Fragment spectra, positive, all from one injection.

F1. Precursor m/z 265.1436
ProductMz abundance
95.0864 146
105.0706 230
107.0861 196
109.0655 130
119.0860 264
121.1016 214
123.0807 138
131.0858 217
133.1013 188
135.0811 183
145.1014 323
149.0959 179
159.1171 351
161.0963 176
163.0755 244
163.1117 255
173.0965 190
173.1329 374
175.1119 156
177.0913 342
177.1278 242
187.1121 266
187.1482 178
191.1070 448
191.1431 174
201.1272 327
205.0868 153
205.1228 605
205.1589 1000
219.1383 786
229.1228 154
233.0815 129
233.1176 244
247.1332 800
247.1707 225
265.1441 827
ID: The ion is C15H21O4+. Retention 4.5 min.
Assigned peaks: 265.1441 = precursor | 247.1332 = C15H19O3+ | 233.1176 = C14H17O3+ | 229.1228 = C15H17O2+ | 219.1383 = C14H19O2+ | 205.1228 = C13H17O2+ | 205.0868 = C12H13O3+ | 191.1431 = C13H19O+ | 191.1070 = C12H15O2+ | 187.1482 = C14H19+ | 187.1121 = C13H15O+ | 177.1278 = C12H17O+ | 177.0913 = C11H13O2+ | 175.1119 = C12H15O+ | 173.1329 = C13H17+ | 173.0965 = C12H13O+ | 163.1117 = C11H15O+ | 163.0755 = C10H11O2+ | 161.0963 = C11H13O+ | 159.1171 = C12H15+ | 149.0959 = C10H13O+ | 145.1014 = C11H13+ | 135.0811 = C9H11O+ | 133.1013 = C10H13+ | 131.0858 = C10H11+ | 123.0807 = C8H11O+ | 121.1016 = C9H13+ | 119.0860 = C9H11+ | 109.0655 = C7H9O+ | 107.0861 = C8H11+ | 105.0706 = C8H9+ | 95.0864 = C7H11+

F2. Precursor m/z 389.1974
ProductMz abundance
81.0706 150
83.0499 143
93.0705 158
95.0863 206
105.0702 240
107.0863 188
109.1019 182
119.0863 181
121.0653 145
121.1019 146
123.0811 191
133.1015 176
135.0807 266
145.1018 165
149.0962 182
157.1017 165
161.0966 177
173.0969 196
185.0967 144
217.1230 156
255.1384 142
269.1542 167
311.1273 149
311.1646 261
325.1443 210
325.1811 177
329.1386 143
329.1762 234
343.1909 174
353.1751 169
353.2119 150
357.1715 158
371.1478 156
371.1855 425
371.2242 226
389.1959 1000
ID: The ion is C22H29O6+. Retention 4.6 min.
Assigned peaks: 389.1959 = precursor | 371.1855 = C22H27O5+ | 357.1715 = C21H25O5+ | 353.1751 = C22H25O4+ | 343.1909 = C21H27O4+ | 329.1762 = C20H25O4+ | 329.1386 = C19H21O5+ | 325.1811 = C21H25O3+ | 325.1443 = C20H21O4+ | 311.1646 = C20H23O3+ | 269.1542 = C18H21O2+ | 255.1384 = C17H19O2+ | 217.1230 = C14H17O2+ | 185.0967 = C13H13O+ | 173.0969 = C12H13O+ | 161.0966 = C11H13O+ | 157.1017 = C12H13+ | 149.0962 = C10H13O+ | 145.1018 = C11H13+ | 135.0807 = C9H11O+ | 133.1015 = C10H13+ | 123.0811 = C8H11O+ | 121.1019 = C9H13+ | 121.0653 = C8H9O+ | 119.0863 = C9H11+ | 109.1019 = C8H13+ | 107.0863 = C8H11+ | 105.0702 = C8H9+ | 95.0863 = C7H11+ | 93.0705 = C7H9+ | 83.0499 = C5H7O+ | 81.0706 = C6H9+

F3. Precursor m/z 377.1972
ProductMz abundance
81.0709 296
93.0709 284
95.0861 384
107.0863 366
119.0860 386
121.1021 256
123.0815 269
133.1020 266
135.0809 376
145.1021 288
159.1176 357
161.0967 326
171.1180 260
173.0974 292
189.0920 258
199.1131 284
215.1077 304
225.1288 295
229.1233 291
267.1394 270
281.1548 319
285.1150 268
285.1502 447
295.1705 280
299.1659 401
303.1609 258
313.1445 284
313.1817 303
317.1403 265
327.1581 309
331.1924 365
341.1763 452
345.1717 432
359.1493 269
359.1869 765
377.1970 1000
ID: The ion is C21H29O6+. Class: Prenol lipids. Retention 4.5 min.
Assigned peaks: 377.1970 = precursor | 359.1869 = C21H27O5+ | 345.1717 = C20H25O5+ | 341.1763 = C21H25O4+ | 331.1924 = C20H27O4+ | 317.1403 = C18H21O5+ | 313.1817 = C20H25O3+ | 313.1445 = C19H21O4+ | 303.1609 = C18H23O4+ | 299.1659 = C19H23O3+ | 295.1705 = C20H23O2+ | 285.1502 = C18H21O3+ | 281.1548 = C19H21O2+ | 267.1394 = C18H19O2+ | 229.1233 = C15H17O2+ | 225.1288 = C16H17O+ | 215.1077 = C14H15O2+ | 199.1131 = C14H15O+ | 189.0920 = C12H13O2+ | 173.0974 = C12H13O+ | 171.1180 = C13H15+ | 161.0967 = C11H13O+ | 159.1176 = C12H15+ | 145.1021 = C11H13+ | 135.0809 = C9H11O+ | 133.1020 = C10H13+ | 123.0815 = C8H11O+ | 121.1021 = C9H13+ | 119.0860 = C9H11+ | 107.0863 = C8H11+ | 95.0861 = C7H11+ | 93.0709 = C7H9+ | 81.0709 = C6H9+

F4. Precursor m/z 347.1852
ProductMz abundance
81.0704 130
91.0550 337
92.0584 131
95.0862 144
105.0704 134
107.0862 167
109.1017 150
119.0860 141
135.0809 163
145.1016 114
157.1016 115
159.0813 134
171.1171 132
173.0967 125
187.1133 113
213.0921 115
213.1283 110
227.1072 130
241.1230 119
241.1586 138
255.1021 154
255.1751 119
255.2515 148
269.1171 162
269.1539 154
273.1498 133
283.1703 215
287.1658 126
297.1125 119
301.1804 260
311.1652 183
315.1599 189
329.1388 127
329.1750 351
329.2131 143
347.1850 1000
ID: The ion is C20H27O5+. Retention 4.6 min.
Assigned peaks: 347.1850 = precursor | 329.1750 = C20H25O4+ | 315.1599 = C19H23O4+ | 311.1652 = C20H23O3+ | 301.1804 = C19H25O3+ | 287.1658 = C18H23O3+ | 283.1703 = C19H23O2+ | 273.1498 = C17H21O3+ | 269.1539 = C18H21O2+ | 269.1171 = C17H17O3+ | 255.1751 = C18H23O+ | 241.1586 = C17H21O+ | 241.1230 = C16H17O2+ | 227.1072 = C15H15O2+ | 213.1283 = C15H17O+ | 213.0921 = C14H13O2+ | 187.1133 = C13H15O+ | 173.0967 = C12H13O+ | 171.1171 = C13H15+ | 159.0813 = C11H11O+ | 157.1016 = C12H13+ | 145.1016 = C11H13+ | 135.0809 = C9H11O+ | 119.0860 = C9H11+ | 109.1017 = C8H13+ | 107.0862 = C8H11+ | 105.0704 = C8H9+ | 95.0862 = C7H11+ | 91.0550 = C7H7+ | 81.0704 = C6H9+

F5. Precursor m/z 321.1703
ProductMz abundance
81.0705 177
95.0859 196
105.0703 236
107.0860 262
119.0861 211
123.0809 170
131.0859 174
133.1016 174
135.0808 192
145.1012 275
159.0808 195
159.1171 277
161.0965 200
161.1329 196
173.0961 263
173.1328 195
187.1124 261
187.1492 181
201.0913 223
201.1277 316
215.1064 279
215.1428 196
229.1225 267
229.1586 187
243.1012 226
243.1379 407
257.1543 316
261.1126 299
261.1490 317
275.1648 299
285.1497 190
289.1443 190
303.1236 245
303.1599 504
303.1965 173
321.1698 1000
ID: The ion is C18H25O5+. Retention 4.5 min.
Assigned peaks: 321.1698 = precursor | 303.1599 = C18H23O4+ | 289.1443 = C17H21O4+ | 285.1497 = C18H21O3+ | 275.1648 = C17H23O3+ | 261.1490 = C16H21O3+ | 261.1126 = C15H17O4+ | 257.1543 = C17H21O2+ | 243.1379 = C16H19O2+ | 229.1586 = C16H21O+ | 229.1225 = C15H17O2+ | 201.1277 = C14H17O+ | 201.0913 = C13H13O2+ | 187.1492 = C14H19+ | 187.1124 = C13H15O+ | 173.1328 = C13H17+ | 173.0961 = C12H13O+ | 161.1329 = C12H17+ | 161.0965 = C11H13O+ | 159.1171 = C12H15+ | 159.0808 = C11H11O+ | 145.1012 = C11H13+ | 135.0808 = C9H11O+ | 133.1016 = C10H13+ | 131.0859 = C10H11+ | 123.0809 = C8H11O+ | 119.0861 = C9H11+ | 107.0860 = C8H11+ | 105.0703 = C8H9+ | 95.0859 = C7H11+ | 81.0705 = C6H9+

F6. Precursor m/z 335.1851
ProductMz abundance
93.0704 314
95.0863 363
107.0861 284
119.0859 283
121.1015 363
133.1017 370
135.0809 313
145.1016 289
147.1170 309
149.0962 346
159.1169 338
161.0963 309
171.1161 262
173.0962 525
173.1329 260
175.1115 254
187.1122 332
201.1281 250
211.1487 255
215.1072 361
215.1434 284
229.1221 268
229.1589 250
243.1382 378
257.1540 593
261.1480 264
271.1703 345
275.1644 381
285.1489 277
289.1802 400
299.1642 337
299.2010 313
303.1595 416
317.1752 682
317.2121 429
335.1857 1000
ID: The ion is C19H27O5+. Retention 4.7 min.
Assigned peaks: 335.1857 = precursor | 317.1752 = C19H25O4+ | 303.1595 = C18H23O4+ | 299.1642 = C19H23O3+ | 289.1802 = C18H25O3+ | 285.1489 = C18H21O3+ | 275.1644 = C17H23O3+ | 271.1703 = C18H23O2+ | 257.1540 = C17H21O2+ | 243.1382 = C16H19O2+ | 229.1589 = C16H21O+ | 215.1434 = C15H19O+ | 215.1072 = C14H15O2+ | 211.1487 = C16H19+ | 201.1281 = C14H17O+ | 187.1122 = C13H15O+ | 173.1329 = C13H17+ | 173.0962 = C12H13O+ | 161.0963 = C11H13O+ | 159.1169 = C12H15+ | 149.0962 = C10H13O+ | 147.1170 = C11H15+ | 145.1016 = C11H13+ | 135.0809 = C9H11O+ | 133.1017 = C10H13+ | 121.1015 = C9H13+ | 119.0859 = C9H11+ | 107.0861 = C8H11+ | 95.0863 = C7H11+ | 93.0704 = C7H9+

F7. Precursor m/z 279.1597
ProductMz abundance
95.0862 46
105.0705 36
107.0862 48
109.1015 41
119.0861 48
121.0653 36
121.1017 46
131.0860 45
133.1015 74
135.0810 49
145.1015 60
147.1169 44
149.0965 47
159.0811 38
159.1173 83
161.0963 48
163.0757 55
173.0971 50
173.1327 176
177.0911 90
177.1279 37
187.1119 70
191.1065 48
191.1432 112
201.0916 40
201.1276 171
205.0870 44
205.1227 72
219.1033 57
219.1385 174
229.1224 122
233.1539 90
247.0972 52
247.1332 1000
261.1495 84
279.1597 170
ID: Level 3: related to the [M+H]+ ion of a known compound, CC(C(=O)O)=C1CCC2(C)CCC(=O)C(C)C2C1=O, with +CH2 (+14.0157 Da). Formula C16H22O4, [M+H]+. The formula is firmer than the structure. Retention 4.7 min.
Assigned peaks: 279.1597 = precursor | 261.1495 = C16H21O3+ | 247.1332 = C15H19O3+ | 233.1539 = C15H21O2+ | 229.1224 = C15H17O2+ | 219.1385 = C14H19O2+ | 205.1227 = C13H17O2+ | 201.1276 = C14H17O+ | 191.1432 = C13H19O+ | 191.1065 = C12H15O2+ | 187.1119 = C13H15O+ | 177.1279 = C12H17O+ | 177.0911 = C11H13O2+ | 173.1327 = C13H17+ | 173.0971 = C12H13O+ | 161.0963 = C11H13O+ | 159.1173 = C12H15+ | 159.0811 = C11H11O+ | 149.0965 = C10H13O+ | 147.1169 = C11H15+ | 145.1015 = C11H13+ | 135.0810 = C9H11O+ | 133.1015 = C10H13+ | 131.0860 = C10H11+ | 121.1017 = C9H13+ | 121.0653 = C8H9O+ | 119.0861 = C9H11+ | 109.1015 = C8H13+ | 107.0862 = C8H11+ | 105.0705 = C8H9+ | 95.0862 = C7H11+

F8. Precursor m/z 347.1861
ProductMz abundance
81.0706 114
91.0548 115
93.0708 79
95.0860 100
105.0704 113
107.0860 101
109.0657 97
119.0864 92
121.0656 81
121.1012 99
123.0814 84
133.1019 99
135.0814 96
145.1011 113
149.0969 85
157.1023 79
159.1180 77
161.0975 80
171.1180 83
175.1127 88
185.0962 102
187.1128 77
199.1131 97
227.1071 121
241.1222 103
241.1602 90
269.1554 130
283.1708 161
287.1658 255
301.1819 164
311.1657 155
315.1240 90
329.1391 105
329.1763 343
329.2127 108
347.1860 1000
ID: The ion is C20H27O5+. Retention 4.7 min.
Assigned peaks: 347.1860 = precursor | 329.1763 = C20H25O4+ | 311.1657 = C20H23O3+ | 301.1819 = C19H25O3+ | 287.1658 = C18H23O3+ | 283.1708 = C19H23O2+ | 269.1554 = C18H21O2+ | 241.1602 = C17H21O+ | 241.1222 = C16H17O2+ | 227.1071 = C15H15O2+ | 199.1131 = C14H15O+ | 187.1128 = C13H15O+ | 185.0962 = C13H13O+ | 175.1127 = C12H15O+ | 171.1180 = C13H15+ | 161.0975 = C11H13O+ | 159.1180 = C12H15+ | 157.1023 = C12H13+ | 149.0969 = C10H13O+ | 145.1011 = C11H13+ | 135.0814 = C9H11O+ | 133.1019 = C10H13+ | 123.0814 = C8H11O+ | 121.1012 = C9H13+ | 121.0656 = C8H9O+ | 119.0864 = C9H11+ | 109.0657 = C7H9O+ | 107.0860 = C8H11+ | 105.0704 = C8H9+ | 95.0860 = C7H11+ | 93.0708 = C7H9+ | 91.0548 = C7H7+ | 81.0706 = C6H9+

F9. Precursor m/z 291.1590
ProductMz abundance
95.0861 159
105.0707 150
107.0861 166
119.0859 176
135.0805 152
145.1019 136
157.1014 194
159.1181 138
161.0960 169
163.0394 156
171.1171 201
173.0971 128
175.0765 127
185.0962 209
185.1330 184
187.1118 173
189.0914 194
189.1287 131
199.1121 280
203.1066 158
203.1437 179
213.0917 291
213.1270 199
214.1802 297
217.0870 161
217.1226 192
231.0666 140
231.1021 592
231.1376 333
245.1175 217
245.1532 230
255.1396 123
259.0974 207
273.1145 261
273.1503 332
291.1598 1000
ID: The ion is C17H23O4+. Retention 4.5 min.
Assigned peaks: 291.1598 = precursor | 273.1503 = C17H21O3+ | 255.1396 = C17H19O2+ | 245.1175 = C15H17O3+ | 231.1021 = C14H15O3+ | 217.1226 = C14H17O2+ | 217.0870 = C13H13O3+ | 213.0917 = C14H13O2+ | 203.1437 = C14H19O+ | 203.1066 = C13H15O2+ | 199.1121 = C14H15O+ | 189.1287 = C13H17O+ | 189.0914 = C12H13O2+ | 187.1118 = C13H15O+ | 185.1330 = C14H17+ | 185.0962 = C13H13O+ | 175.0765 = C11H11O2+ | 173.0971 = C12H13O+ | 171.1171 = C13H15+ | 163.0394 = C9H7O3+ | 161.0960 = C11H13O+ | 159.1181 = C12H15+ | 157.1014 = C12H13+ | 145.1019 = C11H13+ | 135.0805 = C9H11O+ | 119.0859 = C9H11+ | 107.0861 = C8H11+ | 105.0707 = C8H9+ | 95.0861 = C7H11+

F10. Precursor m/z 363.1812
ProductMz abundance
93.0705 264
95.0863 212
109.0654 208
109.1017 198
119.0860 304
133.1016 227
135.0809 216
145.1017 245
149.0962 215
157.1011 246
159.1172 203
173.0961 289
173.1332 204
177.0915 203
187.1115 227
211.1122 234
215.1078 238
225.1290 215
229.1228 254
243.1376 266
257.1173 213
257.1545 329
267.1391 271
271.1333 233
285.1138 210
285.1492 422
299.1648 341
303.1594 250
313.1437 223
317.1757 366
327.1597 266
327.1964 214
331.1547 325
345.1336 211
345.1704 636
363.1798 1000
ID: The ion is C20H27O6+. Retention 4.5 min.
Assigned peaks: 363.1798 = precursor | 345.1704 = C20H25O5+ | 331.1547 = C19H23O5+ | 327.1597 = C20H23O4+ | 317.1757 = C19H25O4+ | 313.1437 = C19H21O4+ | 303.1594 = C18H23O4+ | 299.1648 = C19H23O3+ | 285.1492 = C18H21O3+ | 285.1138 = C17H17O4+ | 271.1333 = C17H19O3+ | 267.1391 = C18H19O2+ | 257.1545 = C17H21O2+ | 257.1173 = C16H17O3+ | 229.1228 = C15H17O2+ | 225.1290 = C16H17O+ | 215.1078 = C14H15O2+ | 211.1122 = C15H15O+ | 177.0915 = C11H13O2+ | 173.1332 = C13H17+ | 173.0961 = C12H13O+ | 159.1172 = C12H15+ | 157.1011 = C12H13+ | 149.0962 = C10H13O+ | 145.1017 = C11H13+ | 135.0809 = C9H11O+ | 133.1016 = C10H13+ | 119.0860 = C9H11+ | 109.1017 = C8H13+ | 109.0654 = C7H9O+ | 95.0863 = C7H11+ | 93.0705 = C7H9+

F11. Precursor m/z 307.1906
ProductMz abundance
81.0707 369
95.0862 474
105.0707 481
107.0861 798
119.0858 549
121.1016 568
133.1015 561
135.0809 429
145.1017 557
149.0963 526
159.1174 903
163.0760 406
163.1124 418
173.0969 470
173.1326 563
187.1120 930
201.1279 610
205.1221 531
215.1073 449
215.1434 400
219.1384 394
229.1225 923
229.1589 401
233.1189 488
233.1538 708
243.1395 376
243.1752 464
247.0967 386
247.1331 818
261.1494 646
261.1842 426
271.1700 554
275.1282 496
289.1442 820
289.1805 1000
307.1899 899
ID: The ion is C18H27O4+. Retention 4.6 min.
Assigned peaks: 307.1899 = precursor | 289.1805 = C18H25O3+ | 271.1700 = C18H23O2+ | 261.1494 = C16H21O3+ | 247.1331 = C15H19O3+ | 243.1752 = C17H23O+ | 243.1395 = C16H19O2+ | 233.1538 = C15H21O2+ | 233.1189 = C14H17O3+ | 229.1589 = C16H21O+ | 229.1225 = C15H17O2+ | 219.1384 = C14H19O2+ | 215.1434 = C15H19O+ | 205.1221 = C13H17O2+ | 201.1279 = C14H17O+ | 187.1120 = C13H15O+ | 173.1326 = C13H17+ | 173.0969 = C12H13O+ | 163.1124 = C11H15O+ | 163.0760 = C10H11O2+ | 159.1174 = C12H15+ | 149.0963 = C10H13O+ | 145.1017 = C11H13+ | 135.0809 = C9H11O+ | 133.1015 = C10H13+ | 121.1016 = C9H13+ | 119.0858 = C9H11+ | 107.0861 = C8H11+ | 105.0707 = C8H9+ | 95.0862 = C7H11+ | 81.0707 = C6H9+

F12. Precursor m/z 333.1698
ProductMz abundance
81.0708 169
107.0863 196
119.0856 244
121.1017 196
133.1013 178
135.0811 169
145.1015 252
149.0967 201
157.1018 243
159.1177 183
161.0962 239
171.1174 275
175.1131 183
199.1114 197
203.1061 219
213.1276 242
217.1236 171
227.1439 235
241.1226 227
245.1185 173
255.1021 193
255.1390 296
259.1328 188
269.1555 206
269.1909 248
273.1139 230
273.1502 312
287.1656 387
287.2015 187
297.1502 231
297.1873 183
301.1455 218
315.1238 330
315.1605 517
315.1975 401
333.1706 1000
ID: The ion is C19H25O5+. Retention 4.6 min.
Assigned peaks: 333.1706 = precursor | 315.1605 = C19H23O4+ | 301.1455 = C18H21O4+ | 297.1502 = C19H21O3+ | 287.1656 = C18H23O3+ | 273.1502 = C17H21O3+ | 273.1139 = C16H17O4+ | 269.1555 = C18H21O2+ | 259.1328 = C16H19O3+ | 255.1390 = C17H19O2+ | 255.1021 = C16H15O3+ | 245.1185 = C15H17O3+ | 241.1226 = C16H17O2+ | 227.1439 = C16H19O+ | 217.1236 = C14H17O2+ | 213.1276 = C15H17O+ | 175.1131 = C12H15O+ | 171.1174 = C13H15+ | 161.0962 = C11H13O+ | 159.1177 = C12H15+ | 157.1018 = C12H13+ | 149.0967 = C10H13O+ | 145.1015 = C11H13+ | 135.0811 = C9H11O+ | 133.1013 = C10H13+ | 121.1017 = C9H13+ | 119.0856 = C9H11+ | 107.0863 = C8H11+ | 81.0708 = C6H9+

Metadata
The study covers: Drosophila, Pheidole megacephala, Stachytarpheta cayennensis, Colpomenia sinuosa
Mass spectrometer: Q Exactive
Extract: methanol (100%)
Latitude and longitude as deposited: 21.59 N, 157.96 W
Material: seawater dissolved organic matter
Method: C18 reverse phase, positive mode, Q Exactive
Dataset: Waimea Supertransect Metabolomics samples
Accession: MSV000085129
